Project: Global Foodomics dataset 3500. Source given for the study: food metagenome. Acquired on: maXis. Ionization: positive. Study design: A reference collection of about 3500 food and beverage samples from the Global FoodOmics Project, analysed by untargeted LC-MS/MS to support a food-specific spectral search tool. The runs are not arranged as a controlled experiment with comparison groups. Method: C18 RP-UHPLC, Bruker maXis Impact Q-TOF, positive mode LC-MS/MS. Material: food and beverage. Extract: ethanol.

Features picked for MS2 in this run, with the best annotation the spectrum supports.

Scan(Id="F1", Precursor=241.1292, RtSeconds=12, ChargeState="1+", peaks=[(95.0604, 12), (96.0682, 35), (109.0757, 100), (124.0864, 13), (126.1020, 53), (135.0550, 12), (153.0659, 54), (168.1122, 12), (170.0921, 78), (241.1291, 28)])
Fragment formulas: 170.0921 C7H12N3O2+, 153.0659 C7H9N2O2+, 126.1020 C6H12N3+, 109.0757 C6H9N2+. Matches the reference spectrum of Anserine. Formula C10H16N4O3, ion [M+H]+, structure c1ncn(C)c1CC(NC(=O)CCN)C(=O)O.

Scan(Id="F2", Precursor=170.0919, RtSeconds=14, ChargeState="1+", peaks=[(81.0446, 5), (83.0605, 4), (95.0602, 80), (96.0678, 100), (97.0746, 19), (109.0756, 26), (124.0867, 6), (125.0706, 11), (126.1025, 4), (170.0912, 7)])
C7H11N3O2, seen as [M+H]+. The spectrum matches 3-methylhistidine, Cn1cncc1CC(N)C(=O)O (MSI level 2). May be an in-source fragment of F1.

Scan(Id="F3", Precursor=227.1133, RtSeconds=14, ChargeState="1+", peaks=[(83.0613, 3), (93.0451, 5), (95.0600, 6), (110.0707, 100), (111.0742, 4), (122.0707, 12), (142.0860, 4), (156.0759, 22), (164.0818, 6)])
Main product ions: 164.0818 C8H10N3O+, 156.0759 C6H10N3O2+, 122.0707 C6H8N3+, 110.0707 C5H8N3+. Putatively Carnosine (C9H14N4O3, [M+H]+): NCCC(O)=NC(Cc1cnc[nH]1)C(=O)O

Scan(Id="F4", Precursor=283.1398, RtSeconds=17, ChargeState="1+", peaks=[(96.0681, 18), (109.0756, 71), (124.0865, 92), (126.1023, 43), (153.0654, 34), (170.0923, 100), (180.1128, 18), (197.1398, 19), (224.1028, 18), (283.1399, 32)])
Fragment formulas: 170.0923 C7H12N3O2+, 124.0865 C6H10N3+, 109.0756 C6H9N2+. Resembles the [M+H]+ spectrum of Anserine (Cn1cncc1CC(NC(=O)CCN)C(=O)O, m/z 241.1295); the precursor differs by +C2H2O. Likely C12H18N4O4, observed as [M+H]+. The formula is firmer than the structure.

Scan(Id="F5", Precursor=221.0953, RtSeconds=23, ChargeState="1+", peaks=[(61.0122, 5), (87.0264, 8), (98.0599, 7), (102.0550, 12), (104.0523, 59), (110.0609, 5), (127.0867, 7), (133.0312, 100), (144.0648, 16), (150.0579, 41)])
Peaks explained: 150.0579 C5H12NO2S+, 133.0312 C5H9O2S+, 127.0867 C6H11N2O+, 104.0523 C4H10NS+, 102.0550 C4H8NO2+, 87.0264 C4H7S+. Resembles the [M+H]+ spectrum of Met-C4:0 (CCCC(=O)NC(CCSC)C(=O)O, m/z 220.1002); the precursor differs by +N -CH. Likely C8H16N2O3S, observed as [M+H]+. The formula is firmer than the structure.

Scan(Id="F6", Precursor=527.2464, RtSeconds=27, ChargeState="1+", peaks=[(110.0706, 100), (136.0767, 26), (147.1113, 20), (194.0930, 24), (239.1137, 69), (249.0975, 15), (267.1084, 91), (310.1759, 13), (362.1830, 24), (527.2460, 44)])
Peaks explained: 239.1137 C10H15N4O3+, 110.0706 C5H8N3+. Likely formula C22H34N6O9 ([M+H]+, ion C22H35N6O9+). Likely class: Polypeptides.

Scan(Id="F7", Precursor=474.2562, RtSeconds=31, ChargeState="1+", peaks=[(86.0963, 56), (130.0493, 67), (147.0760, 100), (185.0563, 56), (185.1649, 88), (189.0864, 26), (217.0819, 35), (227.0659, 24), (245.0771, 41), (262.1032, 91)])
Assigned ions: 262.1032 C9H16N3O6+, 185.1649 C10H21N2O+, 147.0760 C5H11N2O3+. Likely formula C20H35N5O8 ([M+H]+, ion C20H36N5O8+).

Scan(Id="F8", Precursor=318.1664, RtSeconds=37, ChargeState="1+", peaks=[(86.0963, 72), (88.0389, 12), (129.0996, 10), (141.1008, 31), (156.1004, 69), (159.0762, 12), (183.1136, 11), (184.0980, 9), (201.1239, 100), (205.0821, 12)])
Assigned ions: 201.1239 C9H17N2O3+, 86.0963 C5H12N+. Likely formula C13H23N3O6 ([M+H]+, ion C13H24N3O6+).
Structure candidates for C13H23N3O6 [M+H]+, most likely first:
8% Asp-Leu-Ala, CC(C)CC(NC(=O)C(N)CC(=O)O)C(=O)NC(C)C(=O)O
7% Asp-Ile-Ala, CCC(C)C(NC(=O)C(N)CC(=O)O)C(=O)NC(C)C(=O)O
85% other

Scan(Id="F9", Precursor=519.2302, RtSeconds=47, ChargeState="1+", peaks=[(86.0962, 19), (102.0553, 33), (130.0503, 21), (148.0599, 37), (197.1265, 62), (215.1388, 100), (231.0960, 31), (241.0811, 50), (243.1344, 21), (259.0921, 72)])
Peaks explained: 259.0921 C10H15N2O6+, 241.0811 C10H13N2O5+, 231.0960 C9H15N2O5+, 215.1388 C10H19N2O3+, 148.0599 C5H10NO4+, 102.0553 C4H8NO2+. Likely formula C21H34N4O11 ([M+H]+, ion C21H35N4O11+).
Structure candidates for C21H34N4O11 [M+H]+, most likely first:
15% CC(C)CC(NC(=O)C(N)CCC(=O)O)C(=O)NC(CCC(=O)O)C(=O)NC(CCC(=O)O)C(=O)O (in silico)
85% other

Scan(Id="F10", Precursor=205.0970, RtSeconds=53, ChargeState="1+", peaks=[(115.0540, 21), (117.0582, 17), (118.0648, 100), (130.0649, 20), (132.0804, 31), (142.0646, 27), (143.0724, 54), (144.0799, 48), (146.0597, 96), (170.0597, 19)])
Peaks explained: 146.0597 C9H8NO+, 144.0799 C10H10N+, 132.0804 C9H10N+, 118.0648 C8H8N+. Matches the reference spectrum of Tryptophan. Formula C11H12N2O2, ion [M+H]+, structure NC(Cc1c[nH]c2ccccc12)C(=O)O.

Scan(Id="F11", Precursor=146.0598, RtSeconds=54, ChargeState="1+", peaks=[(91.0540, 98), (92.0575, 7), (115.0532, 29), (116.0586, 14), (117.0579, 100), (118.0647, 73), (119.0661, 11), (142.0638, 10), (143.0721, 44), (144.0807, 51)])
The ion is C9H8NO+. May be an in-source fragment.

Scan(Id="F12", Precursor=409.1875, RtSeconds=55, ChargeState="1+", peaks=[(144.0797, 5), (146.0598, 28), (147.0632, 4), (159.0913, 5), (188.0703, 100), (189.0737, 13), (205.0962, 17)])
Assigned ions: 188.0703 C11H10NO2+, 146.0598 C9H8NO+. The ion is C22H25N4O4+.
Structure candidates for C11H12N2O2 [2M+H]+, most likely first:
30% Tryptophan, NC(Cc1c[nH]c2ccccc12)C(=O)O
70% other

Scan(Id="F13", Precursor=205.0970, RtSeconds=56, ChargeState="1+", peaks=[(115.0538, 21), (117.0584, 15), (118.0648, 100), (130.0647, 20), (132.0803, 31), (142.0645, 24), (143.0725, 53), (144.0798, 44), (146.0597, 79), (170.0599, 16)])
Peaks explained: 146.0597 C9H8NO+, 144.0798 C10H10N+, 142.0645 C10H8N+, 132.0803 C9H10N+, 118.0648 C8H8N+, 115.0538 C9H7+. Level 2: Tryptophan | C11H12N2O2 | [M+H]+ | NC(Cc1c[nH]c2ccccc12)C(=O)O

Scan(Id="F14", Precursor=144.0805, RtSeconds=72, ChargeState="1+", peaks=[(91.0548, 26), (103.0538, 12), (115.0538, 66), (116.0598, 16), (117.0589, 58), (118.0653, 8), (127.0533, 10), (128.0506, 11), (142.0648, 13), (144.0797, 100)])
Fragments: 127.0533 C10H7+, 118.0653 C8H8N+, 115.0538 C9H7+, 103.0538 C8H7+, 91.0548 C7H7+. The ion is C10H10N+.

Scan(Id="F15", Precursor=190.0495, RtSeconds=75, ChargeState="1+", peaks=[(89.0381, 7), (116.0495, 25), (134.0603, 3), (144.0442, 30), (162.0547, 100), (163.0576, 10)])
Peaks explained: 162.0547 C9H8NO2+, 144.0442 C9H6NO+, 116.0495 C8H6N+. Neutral formula C10H7NO3 ([M+H]+); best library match Kynurenic acid, SMILES O=C(O)c1cc(=O)c2ccccc2[nH]1. The isomer 1-oxo-1,2-dihydroisoquinoline-3-carboxylic acid (O=C(O)c1cc2ccccc2c(=O)[nH]1) fits about as well.

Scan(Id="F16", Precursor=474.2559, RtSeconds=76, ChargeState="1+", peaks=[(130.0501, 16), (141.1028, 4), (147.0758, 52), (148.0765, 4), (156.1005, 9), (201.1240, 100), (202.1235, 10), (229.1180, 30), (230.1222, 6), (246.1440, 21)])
Fragments: 246.1440 C10H20N3O4+, 229.1180 C10H17N2O4+, 202.1235 C13H16NO+, 201.1240 C9H17N2O3+, 147.0758 C5H11N2O3+, 130.0501 C5H8NO3+. The ion is C20H36N5O8+.

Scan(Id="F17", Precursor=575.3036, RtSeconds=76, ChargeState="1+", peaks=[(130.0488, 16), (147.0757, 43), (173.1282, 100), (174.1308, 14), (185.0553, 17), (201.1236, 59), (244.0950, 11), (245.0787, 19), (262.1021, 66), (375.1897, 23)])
Assigned ions: 262.1021 C9H16N3O6+, 173.1282 C8H17N2O2+. Likely formula C24H42N6O10 ([M+H]+, ion C24H43N6O10+). Likely class: Carboxylic acids and derivatives.

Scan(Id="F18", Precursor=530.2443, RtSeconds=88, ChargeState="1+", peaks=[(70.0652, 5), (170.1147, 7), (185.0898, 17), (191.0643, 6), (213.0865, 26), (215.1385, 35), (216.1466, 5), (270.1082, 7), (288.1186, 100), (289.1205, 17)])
Fragments: 288.1186 C11H18N3O6+, 215.1385 C10H19N2O3+, 213.0865 C9H13N2O4+. Likely formula C22H35N5O10 ([M+H]+, ion C22H36N5O10+).
Structure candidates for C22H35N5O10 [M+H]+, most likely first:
9% CCC(C)C(NC(=O)C(N)CCC(=O)O)C(=O)N1CCCC1C(=O)NC(CC(=O)O)C(=O)NCC(=O)O (in silico)
6% CC(C)CC(NC(=O)C(N)CCC(=O)O)C(=O)N1CCCC1C(=O)NC(CC(=O)O)C(=O)NCC(=O)O (in silico)
85% other

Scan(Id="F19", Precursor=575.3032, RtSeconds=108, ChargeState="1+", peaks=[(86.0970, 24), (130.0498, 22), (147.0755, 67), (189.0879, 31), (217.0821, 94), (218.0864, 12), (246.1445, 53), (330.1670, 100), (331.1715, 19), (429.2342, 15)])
Peaks explained: 246.1445 C10H20N3O4+, 189.0879 C8H9N6+, 147.0755 C5H11N2O3+. Likely formula C24H42N6O10 ([M+H]+, ion C24H43N6O10+).

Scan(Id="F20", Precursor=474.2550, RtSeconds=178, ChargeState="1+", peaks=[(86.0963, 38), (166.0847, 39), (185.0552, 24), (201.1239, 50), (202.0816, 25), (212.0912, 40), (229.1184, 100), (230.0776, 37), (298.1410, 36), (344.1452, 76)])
Assigned ions: 344.1452 C14H22N3O7+, 229.1184 C10H17N2O4+, 201.1239 C9H17N2O3+. The ion is C20H36N5O8+.

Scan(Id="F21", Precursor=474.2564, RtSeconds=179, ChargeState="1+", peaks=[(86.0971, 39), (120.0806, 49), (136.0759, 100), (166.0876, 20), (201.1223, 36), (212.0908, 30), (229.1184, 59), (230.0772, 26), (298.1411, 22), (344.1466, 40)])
Assigned ions: 229.1184 C10H17N2O4+, 136.0759 C8H10NO+, 120.0806 C8H10N+. The ion is C20H36N5O8+.

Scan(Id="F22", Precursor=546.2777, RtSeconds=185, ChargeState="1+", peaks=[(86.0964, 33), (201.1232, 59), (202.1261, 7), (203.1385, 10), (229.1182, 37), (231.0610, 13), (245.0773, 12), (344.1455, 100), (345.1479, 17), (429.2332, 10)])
Peaks explained: 344.1455 C14H22N3O7+, 229.1182 C10H17N2O4+, 201.1232 C9H17N2O3+. Likely formula C23H39N5O10 ([M+H]+, ion C23H40N5O10+).

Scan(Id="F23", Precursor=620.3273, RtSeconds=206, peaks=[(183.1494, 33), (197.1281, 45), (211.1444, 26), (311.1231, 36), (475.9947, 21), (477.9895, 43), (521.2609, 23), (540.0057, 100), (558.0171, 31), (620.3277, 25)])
Unassigned.

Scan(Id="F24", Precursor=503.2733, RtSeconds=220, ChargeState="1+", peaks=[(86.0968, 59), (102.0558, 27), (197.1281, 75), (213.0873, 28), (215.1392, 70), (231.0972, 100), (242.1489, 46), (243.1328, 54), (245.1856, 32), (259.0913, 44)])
Peaks explained: 231.0972 C9H15N2O5+, 215.1392 C10H19N2O3+, 197.1281 C10H17N2O2+, 86.0968 C5H12N+. Likely formula C22H38N4O9 ([M+H]+, ion C22H39N4O9+).

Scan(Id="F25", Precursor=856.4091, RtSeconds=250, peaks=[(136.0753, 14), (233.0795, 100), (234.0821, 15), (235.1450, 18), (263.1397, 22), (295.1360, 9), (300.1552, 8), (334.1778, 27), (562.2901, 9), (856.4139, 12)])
Not annotated.

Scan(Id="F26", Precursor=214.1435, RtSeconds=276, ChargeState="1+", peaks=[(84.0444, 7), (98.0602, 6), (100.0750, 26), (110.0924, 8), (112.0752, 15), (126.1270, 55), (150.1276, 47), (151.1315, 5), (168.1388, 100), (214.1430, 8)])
Fragments: 168.1388 C10H18NO+, 126.1270 C8H16N+. Likely formula C11H19NO3 ([M+H]+, ion C11H20NO3+).
Structure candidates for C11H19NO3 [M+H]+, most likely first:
15% 4-methyl-2-[[(Z)-4-oxopent-2-en-2-yl]amino]pentanoic acid, CC(=O)C=C(C)NC(CC(C)C)C(=O)O
9% CCC(C)C(NC(C)=CC(C)=O)C(=O)O (in silico)
76% other

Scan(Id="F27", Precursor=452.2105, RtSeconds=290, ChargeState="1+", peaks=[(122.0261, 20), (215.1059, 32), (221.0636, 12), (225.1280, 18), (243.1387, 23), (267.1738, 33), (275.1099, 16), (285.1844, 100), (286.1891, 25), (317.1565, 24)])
Main product ions: 317.1565 C19H25O2S+, 285.1844 C19H25O2+, 267.1738 C19H23O+, 215.1059 C14H15O2+. Likely formula C23H33NO6S ([M+H]+, ion C23H34NO6S+).

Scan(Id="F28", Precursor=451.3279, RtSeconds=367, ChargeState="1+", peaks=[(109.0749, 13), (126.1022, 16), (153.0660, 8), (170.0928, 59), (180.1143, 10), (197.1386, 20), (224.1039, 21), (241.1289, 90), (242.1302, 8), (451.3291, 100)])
Peaks explained: 241.1289 C10H17N4O3+, 170.0928 C7H12N3O2+. Likely formula C24H42N4O4 ([M+H]+, ion C24H43N4O4+). Likely class: Carboxylic acids and derivatives.
Structure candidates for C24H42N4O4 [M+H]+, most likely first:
22% CCCCCCCCCCCCCC(=O)NCCC(=O)NC(Cc1cncn1C)C(=O)O (in silico)
78% other

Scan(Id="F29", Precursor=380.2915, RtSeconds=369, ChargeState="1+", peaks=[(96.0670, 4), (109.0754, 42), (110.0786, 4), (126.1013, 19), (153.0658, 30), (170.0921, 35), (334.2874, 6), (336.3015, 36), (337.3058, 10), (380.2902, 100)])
Fragment formulas: 336.3015 C20H38N3O+, 170.0921 C7H12N3O2+, 109.0754 C6H9N2+. Likely formula C21H37N3O3 ([M+H]+, ion C21H38N3O3+).
Structure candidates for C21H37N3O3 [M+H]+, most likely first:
22% CCCCCCCCCCCCCC(=O)NC(Cc1cncn1C)C(=O)O (in silico)
78% other

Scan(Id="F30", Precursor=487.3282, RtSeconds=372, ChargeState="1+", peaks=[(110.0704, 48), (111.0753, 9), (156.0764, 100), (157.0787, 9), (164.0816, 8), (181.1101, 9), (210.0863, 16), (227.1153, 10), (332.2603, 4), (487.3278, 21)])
Assigned ions: 156.0764 C6H10N3O2+, 110.0704 C5H8N3+. Likely formula C27H42N4O4 ([M+H]+, ion C27H43N4O4+).

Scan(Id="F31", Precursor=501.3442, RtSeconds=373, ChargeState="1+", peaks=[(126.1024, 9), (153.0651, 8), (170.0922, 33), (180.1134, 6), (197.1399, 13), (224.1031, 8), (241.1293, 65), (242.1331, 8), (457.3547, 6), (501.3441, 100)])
Fragments: 241.1293 C10H17N4O3+, 197.1399 C9H17N4O+, 170.0922 C7H12N3O2+, 126.1024 C6H12N3+. Likely formula C28H44N4O4 ([M+H]+, ion C28H45N4O4+). Likely class: Carboxylic acids and derivatives.
Structure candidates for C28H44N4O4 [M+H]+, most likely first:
23% CCC=CCC=CCC=CCCCCCCCC(=O)NCCC(=O)NC(Cc1cncn1C)C(=O)O (in silico)
77% other

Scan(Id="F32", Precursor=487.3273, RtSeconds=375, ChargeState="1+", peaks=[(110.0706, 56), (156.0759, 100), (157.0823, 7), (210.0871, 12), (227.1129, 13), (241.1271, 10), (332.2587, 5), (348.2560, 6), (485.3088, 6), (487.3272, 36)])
Assigned ions: 332.2587 C21H34NO2+, 227.1129 C9H15N4O3+, 210.0871 C9H12N3O3+, 156.0759 C6H10N3O2+, 110.0706 C5H8N3+. Likely formula C27H42N4O4 ([M+H]+, ion C27H43N4O4+).

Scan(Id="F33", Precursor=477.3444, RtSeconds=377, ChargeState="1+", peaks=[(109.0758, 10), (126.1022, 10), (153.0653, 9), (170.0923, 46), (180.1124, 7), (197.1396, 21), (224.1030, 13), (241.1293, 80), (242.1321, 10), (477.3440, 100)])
Likely formula C26H44N4O4 ([M+H]+, ion C26H45N4O4+).
Structure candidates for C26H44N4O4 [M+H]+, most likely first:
22% CCCCCCC=CCCCCCCCC(=O)NCCC(=O)NC(Cc1cncn1C)C(=O)O (in silico)
78% other

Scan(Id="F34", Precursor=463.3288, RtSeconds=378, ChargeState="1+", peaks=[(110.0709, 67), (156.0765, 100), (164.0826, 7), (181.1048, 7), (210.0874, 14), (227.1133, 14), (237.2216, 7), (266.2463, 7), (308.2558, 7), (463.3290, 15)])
Assigned ions: 237.2216 C16H29O+, 227.1133 C9H15N4O3+, 210.0874 C9H12N3O3+, 156.0765 C6H10N3O2+, 110.0709 C5H8N3+. Likely formula C25H42N4O4 ([M+H]+, ion C25H43N4O4+).

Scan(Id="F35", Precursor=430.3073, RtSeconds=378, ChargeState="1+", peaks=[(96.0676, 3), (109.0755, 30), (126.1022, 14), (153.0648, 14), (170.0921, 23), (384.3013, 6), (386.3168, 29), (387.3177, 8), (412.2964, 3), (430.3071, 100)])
Assigned ions: 386.3168 C24H40N3O+, 170.0921 C7H12N3O2+, 109.0755 C6H9N2+. Likely formula C25H39N3O3 ([M+H]+, ion C25H40N3O3+).

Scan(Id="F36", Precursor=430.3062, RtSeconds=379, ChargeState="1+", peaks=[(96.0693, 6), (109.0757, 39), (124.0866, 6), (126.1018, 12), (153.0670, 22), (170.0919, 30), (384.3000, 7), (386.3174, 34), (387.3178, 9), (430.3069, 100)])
Fragments: 386.3174 C24H40N3O+, 109.0757 C6H9N2+. Likely formula C25H39N3O3 ([M+H]+, ion C25H40N3O3+).

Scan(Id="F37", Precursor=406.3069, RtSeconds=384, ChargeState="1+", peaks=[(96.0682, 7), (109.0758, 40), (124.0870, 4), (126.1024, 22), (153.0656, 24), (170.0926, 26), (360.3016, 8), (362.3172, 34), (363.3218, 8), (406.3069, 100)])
Peaks explained: 362.3172 C22H40N3O+, 170.0926 C7H12N3O2+, 109.0758 C6H9N2+. Likely formula C23H39N3O3 ([M+H]+, ion C23H40N3O3+).

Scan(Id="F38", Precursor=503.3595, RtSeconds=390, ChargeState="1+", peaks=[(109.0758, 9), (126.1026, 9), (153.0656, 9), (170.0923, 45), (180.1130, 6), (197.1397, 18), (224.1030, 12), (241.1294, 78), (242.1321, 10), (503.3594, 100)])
Fragments: 241.1294 C10H17N4O3+, 224.1030 C10H14N3O3+, 197.1397 C9H17N4O+, 170.0923 C7H12N3O2+, 153.0656 C7H9N2O2+, 109.0758 C6H9N2+. Likely formula C28H46N4O4 ([M+H]+, ion C28H47N4O4+).
Structure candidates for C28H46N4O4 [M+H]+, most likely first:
22% CCCCCC=CCC=CCCCCCCCC(=O)NCCC(=O)NC(Cc1cncn1C)C(=O)O (in silico)
78% other
